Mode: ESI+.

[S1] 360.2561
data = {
    55.910: 28,
    75.026: (1000, "C3H7S+"),
    93.036: (65, "C3H9OS+"),
    105.033: (56, "C7H5O+"),
    117.073: (247, "C6H13S+"),
    118.032: (66, "C4H8NOS+"),
    163.075: (249, "C10H11O2+"),
    182.190: (194, "C12H24N+"),
    183.175: (55, "C12H23O+"),
    256.209: (264, "C15H30NS+")
}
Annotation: Ion formula probably C19H38NO3S+. Another ion of the same compound would help confirm this. Confidence 0.59. tR 620 s.

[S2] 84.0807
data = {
    53.002: 245,
    56.050: (1000, "C3H6N+ (loss of C2H4)"),
    59.933: 119,
    63.984: 159,
    84.081: (700, "precursor")
}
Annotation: Likely formula C5H9N ([M+H]+, ion C5H10N+). Confidence 0.92. tR 623 s.
Possible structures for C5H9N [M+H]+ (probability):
  Pentanenitrile, CCCCC#N 25%
  2-Methylbutyronitrile, CCC(C)C#N 8%
  1-methyl-1-azaspiro[2.2]pentane, CN1CC12CC2 3%
  other 64%

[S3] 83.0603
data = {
    55.054: 22,
    56.050: (260, "C3H6N+ (loss of HCN)"),
    74.096: 24,
    83.060: (1000, "precursor")
}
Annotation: Likely formula C4H6N2 ([M+H]+, ion C4H7N2+). Confidence 0.97. tR 625 s.
Possible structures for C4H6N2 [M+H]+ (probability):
  Fomepizole, Cc1cn[nH]c1 38%
  4-methylimidazole, Cc1cnc[nH]1 7%
  other 55%

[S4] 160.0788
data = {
    74.042: 120,
    75.026: (634, "C3H7S+ (loss of C4H7NO)"),
    92.052: (551, "C3H10NS+ (loss of C4H4O)"),
    93.037: (56, "C3H9OS+ (loss of C4H5N)"),
    95.085: 34,
    105.070: 38,
    113.964: 36,
    114.091: (188, "C6H12NO+ (loss of CH2S)"),
    117.073: 33,
    117.959: 37,
    118.032: (1000, "C4H8NOS+ (loss of C3H6)"),
    119.957: 28,
    133.065: 37,
    136.042: 158
}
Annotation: Ion formula probably C7H14NOS+. Confidence 0.57. tR 627 s.

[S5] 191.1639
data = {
    57.070: (112, "C4H9+"),
    59.049: (1000, "C3H7O+"),
    73.065: (174, "C4H9O+"),
    93.070: 36,
    101.060: (197, "C5H9O2+ (loss of C5H14O)"),
    107.085: (100, "C8H11+ (loss of C2H12O3)"),
    108.904: 234,
    119.049: 27,
    119.086: 38,
    121.101: (93, "C9H13+ (loss of CH10O3)"),
    135.116: 208,
    149.023: 208,
    149.931: 224,
    150.027: 114
}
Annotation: Likely formula C10H22O3 ([M+H]+, ion C10H23O3+). Class: Organooxygen compounds. Confidence 0.91. tR 628 s.

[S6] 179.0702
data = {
    55.018: (84, "C3H3O+"),
    56.965: 73,
    75.026: 154,
    105.070: (103, "C8H9+ (loss of C2H2O3)"),
    113.964: 251,
    118.032: 152,
    119.049: (172, "C8H7O+ (loss of C2H4O2)"),
    133.065: (194, "C9H9O+ (loss of CH2O2)"),
    137.964: 93,
    139.039: 151,
    147.044: (1000, "C9H7O2+ (loss of CH4O)"),
    148.047: 63,
    161.059: (552, "C10H9O2+ (loss of H2O)"),
    179.071: (553, "precursor")
}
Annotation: [M+H]+ of C10H10O3. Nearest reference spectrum Coniferyl aldehyde, COc1cc(C=CC=O)ccc1O; the fit is partial, so an isomer is as likely. (Benzenoids > Phenols). tR 639 s.

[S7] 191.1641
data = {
    57.070: (141, "C4H9+"),
    59.049: (1000, "C3H7O+"),
    73.065: (154, "C4H9O+"),
    101.060: (176, "C5H9O2+ (loss of C5H14O)"),
    108.904: 171,
    119.049: 20,
    119.085: 21,
    121.101: 24,
    149.023: 186,
    149.930: 130,
    150.027: 71
}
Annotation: Likely formula C10H22O3 ([M+H]+, ion C10H23O3+). Class: Organooxygen compounds. Confidence 0.97. tR 639 s.
Possible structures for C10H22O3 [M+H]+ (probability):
  1-(1-butoxypropan-2-yloxy)propan-2-ol, CCCCOCC(C)OCC(C)O 17%
  3-(3-butoxypropoxy)propan-1-ol, CCCCOCCCOCCCO (in silico) 3%
  other 80%

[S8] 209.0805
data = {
    55.018: (543, "C3H3O+"),
    59.049: (737, "C3H7O+"),
    73.065: (294, "C4H9O+"),
    84.960: 729,
    101.060: (163, "C5H9O2+"),
    103.054: (336, "C8H7+"),
    117.959: 320,
    121.064: (300, "C8H9O+ (loss of C3H4O3)"),
    131.049: (267, "C9H7O+ (loss of C2H6O3)"),
    145.028: (504, "C9H5O2+ (loss of C2H8O2)"),
    149.060: (554, "C9H9O2+ (loss of C2H4O2)"),
    177.054: (1000, "C10H9O3+ (loss of CH4O)"),
    191.070: (705, "C11H11O3+ (loss of H2O)"),
    209.080: (569, "precursor")
}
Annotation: The ion is C11H13O4+. Confidence 1.00. tR 640 s.
Possible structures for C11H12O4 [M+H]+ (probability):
  Sinapaldehyde, COc1cc(C=CC=O)cc(OC)c1O 19%
  Methyl ferulate, COC(=O)C=Cc1ccc(O)c(OC)c1 6%
  other 75%

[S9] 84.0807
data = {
    53.002: 153,
    54.968: 112,
    56.050: (709, "C3H6N+ (loss of C2H4)"),
    59.049: 162,
    65.958: 147,
    84.081: (1000, "precursor")
}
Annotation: Likely formula C5H9N ([M+H]+, ion C5H10N+). Confidence 0.91. tR 645 s.
Possible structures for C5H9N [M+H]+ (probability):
  Pentanenitrile, CCCCC#N 25%
  2-Methylbutyronitrile, CCC(C)C#N 7%
  1-methyl-1-azaspiro[2.2]pentane, CN1CC12CC2 4%
  other 64%

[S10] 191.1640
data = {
    57.070: (146, "C4H9+"),
    59.049: (1000, "C3H7O+"),
    73.065: (160, "C4H9O+"),
    101.060: (170, "C5H9O2+ (loss of C5H14O)"),
    108.904: 153,
    117.036: 25,
    119.049: 21,
    135.116: 23,
    149.023: 227,
    149.930: 130,
    150.027: 113,
    151.024: 21
}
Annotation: Likely formula C10H22O3 ([M+H]+, ion C10H23O3+). Class: Organooxygen compounds. Confidence 0.97. tR 649 s.
Possible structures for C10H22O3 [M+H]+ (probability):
  1-(1-butoxypropan-2-yloxy)propan-2-ol, CCCCOCC(C)OCC(C)O 17%
  3-(3-butoxypropoxy)propan-1-ol, CCCCOCCCOCCCO (in silico) 3%
  other 80%

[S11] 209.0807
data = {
    55.018: (396, "C3H3O+"),
    59.049: (520, "C3H7O+"),
    73.065: (229, "C4H9O+"),
    84.960: 339,
    101.060: (196, "C5H9O2+"),
    117.959: 250,
    121.065: (345, "C8H9O+ (loss of C3H4O3)"),
    131.049: (258, "C9H7O+ (loss of C2H6O3)"),
    145.028: (435, "C9H5O2+ (loss of C2H8O2)"),
    149.060: (500, "C9H9O2+ (loss of C2H4O2)"),
    153.055: (179, "C8H9O3+ (loss of C3H4O)"),
    177.054: (1000, "C10H9O3+ (loss of CH4O)"),
    191.070: (502, "C11H11O3+ (loss of H2O)"),
    209.080: (478, "precursor")
}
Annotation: The ion is C11H13O4+. Confidence 1.00. tR 650 s.
Possible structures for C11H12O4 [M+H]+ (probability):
  Sinapaldehyde, COc1cc(C=CC=O)cc(OC)c1O 19%
  Methyl ferulate, COC(=O)C=Cc1ccc(O)c(OC)c1 6%
  other 75%

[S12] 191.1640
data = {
    57.070: (153, "C4H9+"),
    59.049: (1000, "C3H7O+"),
    73.065: (164, "C4H9O+"),
    101.060: (209, "C5H9O2+ (loss of C5H14O)"),
    108.904: 154,
    117.037: 66,
    149.023: 148,
    149.930: 122,
    150.026: 80
}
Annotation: Likely formula C10H22O3 ([M+H]+, ion C10H23O3+). Confidence 0.97. tR 660 s.
Possible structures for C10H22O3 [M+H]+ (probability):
  1-(1-butoxypropan-2-yloxy)propan-2-ol, CCCCOCC(C)OCC(C)O 17%
  3-(3-butoxypropoxy)propan-1-ol, CCCCOCCCOCCCO (in silico) 3%
  other 80%

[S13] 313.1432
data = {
    91.054: (1000, "C7H7+"),
    107.049: (104, "C7H7O+"),
    149.023: (452, "C8H5O3+")
}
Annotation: Benzyl butyl phthalate, CCCCOC(=O)c1ccccc1C(=O)OCc1ccccc1 or a close isomer (C19H20O4, [M+H]+). Class: Benzene and substituted derivatives. Confidence 0.97. tR 660 s.
Possible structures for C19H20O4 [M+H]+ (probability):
  Benzyl butyl phthalate, CCCCOC(=O)c1ccccc1C(=O)OCc1ccccc1 43%
  other 57%

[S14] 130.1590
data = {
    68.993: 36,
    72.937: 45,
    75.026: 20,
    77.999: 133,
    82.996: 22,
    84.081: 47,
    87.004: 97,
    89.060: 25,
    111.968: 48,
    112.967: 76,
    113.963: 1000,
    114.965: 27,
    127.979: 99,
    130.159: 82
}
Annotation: Not annotated. tR 661 s.

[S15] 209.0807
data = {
    55.018: (471, "C3H3O+"),
    59.049: (596, "C3H7O+"),
    73.065: (205, "C4H9O+"),
    84.959: 211,
    101.060: (192, "C5H9O2+"),
    103.054: (218, "C8H7+"),
    117.959: 241,
    121.065: (409, "C8H9O+ (loss of C3H4O3)"),
    131.049: (287, "C9H7O+ (loss of C2H6O3)"),
    145.028: (519, "C9H5O2+ (loss of C2H8O2)"),
    149.060: (624, "C9H9O2+ (loss of C2H4O2)"),
    177.054: (1000, "C10H9O3+ (loss of CH4O)"),
    191.070: (712, "C11H11O3+ (loss of H2O)"),
    209.080: (651, "precursor")
}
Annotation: The ion is C11H13O4+. Confidence 1.00. tR 662 s.
Possible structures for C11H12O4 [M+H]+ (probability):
  Sinapaldehyde, COc1cc(C=CC=O)cc(OC)c1O 19%
  Methyl ferulate, COC(=O)C=Cc1ccc(O)c(OC)c1 6%
  other 75%

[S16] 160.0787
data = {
    74.042: 150,
    75.026: (604, "C3H7S+ (loss of C4H7NO)"),
    89.041: 25,
    92.052: (491, "C3H10NS+ (loss of C4H4O)"),
    93.037: 32,
    96.081: 31,
    100.076: 26,
    113.964: 35,
    114.091: (320, "C6H12NO+ (loss of CH2S)"),
    117.959: 36,
    118.032: (1000, "C4H8NOS+ (loss of C3H6)"),
    133.064: 43,
    136.042: 161,
    142.086: 34
}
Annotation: Ion formula probably C7H14NOS+. Confidence 0.57. tR 662 s.

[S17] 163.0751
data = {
    51.007: 38,
    52.953: 44,
    55.054: (92, "C4H7+"),
    57.070: 113,
    83.085: 46,
    89.059: 340,
    94.100: 42,
    103.891: 50,
    105.033: (1000, "C7H5O+ (loss of C3H6O)"),
    123.044: (58, "C7H7O2+ (loss of C3H4)"),
    131.049: (67, "C9H7O+ (loss of CH4O)"),
    145.065: (72, "C10H9O+ (loss of H2O)"),
    146.081: 65,
    163.075: (509, "precursor")
}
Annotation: The ion is C10H11O2+. Possibly formed in the source. Confidence 1.00. tR 664 s.

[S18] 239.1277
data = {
    59.049: (231, "C3H7O+"),
    69.015: 40,
    89.059: (51, "C4H9O2+"),
    91.054: (48, "C7H7+"),
    95.085: (82, "C7H11+"),
    105.033: (1000, "C7H5O+"),
    119.085: (53, "C9H11+"),
    163.075: (668, "C10H11O2+ (loss of C3H8O2)")
}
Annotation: Likely formula C13H18O4 ([M+H]+, ion C13H19O4+). Confidence 0.99. tR 668 s.
Possible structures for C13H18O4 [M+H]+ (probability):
  2-[2-(2-methoxyethoxy)ethoxy]-1-phenylethanone, COCCOCCOCC(=O)c1ccccc1 14%
  1-(2-hydroxypropoxy)propan-2-yl benzoate, CC(O)COCC(C)OC(=O)c1ccccc1 9%
  other 77%

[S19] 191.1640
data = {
    57.070: (160, "C4H9+"),
    59.049: (1000, "C3H7O+"),
    73.065: (153, "C4H9O+"),
    101.060: (155, "C5H9O2+ (loss of C5H14O)"),
    108.904: 153,
    117.037: 82,
    135.116: 21,
    149.023: 206,
    149.931: 123,
    150.027: 105,
    151.989: 20
}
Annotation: Likely formula C10H22O3 ([M+H]+, ion C10H23O3+). Class: Organooxygen compounds. Confidence 0.97. tR 670 s.
Possible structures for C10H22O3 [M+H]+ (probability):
  1-(1-butoxypropan-2-yloxy)propan-2-ol, CCCCOCC(C)OCC(C)O 17%
  3-(3-butoxypropoxy)propan-1-ol, CCCCOCCCOCCCO (in silico) 3%
  other 80%

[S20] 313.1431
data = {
    91.054: (1000, "C7H7+"),
    92.058: 38,
    107.049: (133, "C7H7O+"),
    149.023: (468, "C8H5O3+")
}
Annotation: Benzyl butyl phthalate, CCCCOC(=O)c1ccccc1C(=O)OCc1ccccc1 or a close isomer (C19H20O4, [M+H]+). Class: Benzene and substituted derivatives. Confidence 0.97. tR 671 s.
Possible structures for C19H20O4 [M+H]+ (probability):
  Benzyl butyl phthalate, CCCCOC(=O)c1ccccc1C(=O)OCc1ccccc1 42%
  other 58%

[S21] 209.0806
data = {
    55.018: (374, "C3H3O+"),
    57.070: (122, "C4H9+"),
    59.049: (846, "C3H7O+"),
    84.960: 137,
    101.060: (317, "C5H9O2+"),
    103.054: (230, "C8H7+"),
    117.960: 232,
    121.065: (322, "C8H9O+ (loss of C3H4O3)"),
    131.049: (275, "C9H7O+ (loss of C2H6O3)"),
    145.028: (487, "C9H5O2+ (loss of C2H8O2)"),
    149.060: (612, "C9H9O2+ (loss of C2H4O2)"),
    177.055: (1000, "C10H9O3+ (loss of CH4O)"),
    191.070: (657, "C11H11O3+ (loss of H2O)"),
    209.080: (466, "precursor")
}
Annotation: The ion is C11H13O4+. Confidence 1.00. tR 672 s.
Possible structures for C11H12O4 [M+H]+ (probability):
  Sinapaldehyde, COc1cc(C=CC=O)cc(OC)c1O 19%
  Methyl ferulate, COC(=O)C=Cc1ccc(O)c(OC)c1 6%
  other 75%

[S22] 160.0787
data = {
    74.042: 144,
    75.026: (660, "C3H7S+ (loss of C4H7NO)"),
    76.898: 20,
    89.042: 33,
    92.053: (557, "C3H10NS+ (loss of C4H4O)"),
    96.080: (43, "C6H10N+ (loss of CH4OS)"),
    114.091: (354, "C6H12NO+ (loss of CH2S)"),
    118.032: (1000, "C4H8NOS+ (loss of C3H6)"),
    133.065: 47,
    136.042: 166,
    142.086: 52
}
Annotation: Ion formula probably C7H14NOS+. Confidence 0.57. tR 673 s.

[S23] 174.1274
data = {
    55.055: (21, "C4H7+"),
    82.006: 21,
    82.065: (175, "C5H8N+ (loss of C7H8)"),
    83.086: (20, "C6H11+ (loss of C6H5N)"),
    128.071: 48,
    132.081: (117, "C9H10N+ (loss of C3H6)"),
    157.804: 21,
    174.128: (1000, "precursor")
}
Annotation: The ion is C12H16N+. Confidence 0.98. tR 674 s.

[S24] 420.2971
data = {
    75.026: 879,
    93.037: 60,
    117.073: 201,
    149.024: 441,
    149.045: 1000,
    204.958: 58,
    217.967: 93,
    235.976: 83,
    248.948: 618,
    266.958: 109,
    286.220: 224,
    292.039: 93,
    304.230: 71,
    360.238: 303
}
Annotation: Unknown. tR 675 s.

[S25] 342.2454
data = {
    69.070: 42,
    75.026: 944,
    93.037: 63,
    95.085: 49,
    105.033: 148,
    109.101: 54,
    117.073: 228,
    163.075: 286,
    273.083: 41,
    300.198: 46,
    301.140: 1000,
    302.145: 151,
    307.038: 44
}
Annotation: Unassigned. tR 677 s.

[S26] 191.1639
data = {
    57.070: (195, "C4H9+"),
    59.049: (1000, "C3H7O+"),
    73.065: (165, "C4H9O+"),
    101.060: (166, "C5H9O2+ (loss of C5H14O)"),
    108.904: 193,
    117.037: 78,
    149.023: 344,
    149.931: 112,
    150.027: 168
}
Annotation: Likely formula C10H22O3 ([M+H]+, ion C10H23O3+). Class: Organooxygen compounds. Confidence 0.97. tR 681 s.
Possible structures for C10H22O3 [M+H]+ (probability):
  1-(1-butoxypropan-2-yloxy)propan-2-ol, CCCCOCC(C)OCC(C)O 17%
  3-(3-butoxypropoxy)propan-1-ol, CCCCOCCCOCCCO (in silico) 3%
  other 80%

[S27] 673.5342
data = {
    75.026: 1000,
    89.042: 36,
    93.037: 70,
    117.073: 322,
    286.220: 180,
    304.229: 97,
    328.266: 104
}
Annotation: Not annotated. tR 681 s.

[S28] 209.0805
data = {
    55.018: (483, "C3H3O+"),
    59.049: (758, "C3H7O+"),
    73.065: (251, "C4H9O+"),
    84.960: 115,
    101.059: (147, "C5H9O2+"),
    103.054: (149, "C8H7+"),
    117.959: 129,
    121.064: (303, "C8H9O+ (loss of C3H4O3)"),
    131.049: (252, "C9H7O+ (loss of C2H6O3)"),
    145.029: (312, "C9H5O2+ (loss of C2H8O2)"),
    149.059: (489, "C9H9O2+ (loss of C2H4O2)"),
    177.054: (1000, "C10H9O3+ (loss of CH4O)"),
    191.070: (540, "C11H11O3+ (loss of H2O)"),
    209.080: (567, "precursor")
}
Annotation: The ion is C11H13O4+. Confidence 1.00. tR 683 s.
Possible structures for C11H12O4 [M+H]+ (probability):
  Sinapaldehyde, COc1cc(C=CC=O)cc(OC)c1O 19%
  Methyl ferulate, COC(=O)C=Cc1ccc(O)c(OC)c1 6%
  other 75%

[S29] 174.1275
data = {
    55.054: (18, "C4H7+"),
    82.065: (112, "C5H8N+ (loss of C7H8)"),
    128.070: 38,
    129.906: 24,
    132.081: (93, "C9H10N+ (loss of C3H6)"),
    174.128: (1000, "precursor")
}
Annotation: The ion is C12H16N+. Confidence 0.98. tR 685 s.

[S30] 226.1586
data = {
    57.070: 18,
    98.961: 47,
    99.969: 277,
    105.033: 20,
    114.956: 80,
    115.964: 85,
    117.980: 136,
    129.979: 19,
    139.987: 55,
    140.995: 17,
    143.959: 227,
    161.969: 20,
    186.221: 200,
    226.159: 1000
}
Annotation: Unassigned. tR 690 s.

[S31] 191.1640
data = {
    57.070: (180, "C4H9+"),
    59.049: (1000, "C3H7O+"),
    71.937: 21,
    73.065: (188, "C4H9O+"),
    79.051: 21,
    80.012: 26,
    101.059: (142, "C5H9O2+ (loss of C5H14O)"),
    108.904: 215,
    117.036: 113,
    119.049: 24,
    126.925: 27,
    149.023: 197,
    149.931: 172,
    150.026: 111
}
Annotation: Likely formula C10H22O3 ([M+H]+, ion C10H23O3+). Class: Organooxygen compounds. Confidence 0.97. tR 691 s.
Possible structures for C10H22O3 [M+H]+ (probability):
  1-(1-butoxypropan-2-yloxy)propan-2-ol, CCCCOCC(C)OCC(C)O 17%
  3-(3-butoxypropoxy)propan-1-ol, CCCCOCCCOCCCO (in silico) 3%
  other 80%

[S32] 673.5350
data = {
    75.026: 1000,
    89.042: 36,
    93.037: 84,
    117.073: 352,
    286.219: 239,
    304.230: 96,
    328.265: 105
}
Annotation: Not annotated. tR 692 s.

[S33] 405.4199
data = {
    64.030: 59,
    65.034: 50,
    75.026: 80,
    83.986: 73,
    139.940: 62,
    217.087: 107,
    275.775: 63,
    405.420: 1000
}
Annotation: Unknown. tR 693 s.

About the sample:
Organisms in the study include: Aspergillaceae sp., Meruliaceae sp.
Acquired on: Q Exactive Plus
This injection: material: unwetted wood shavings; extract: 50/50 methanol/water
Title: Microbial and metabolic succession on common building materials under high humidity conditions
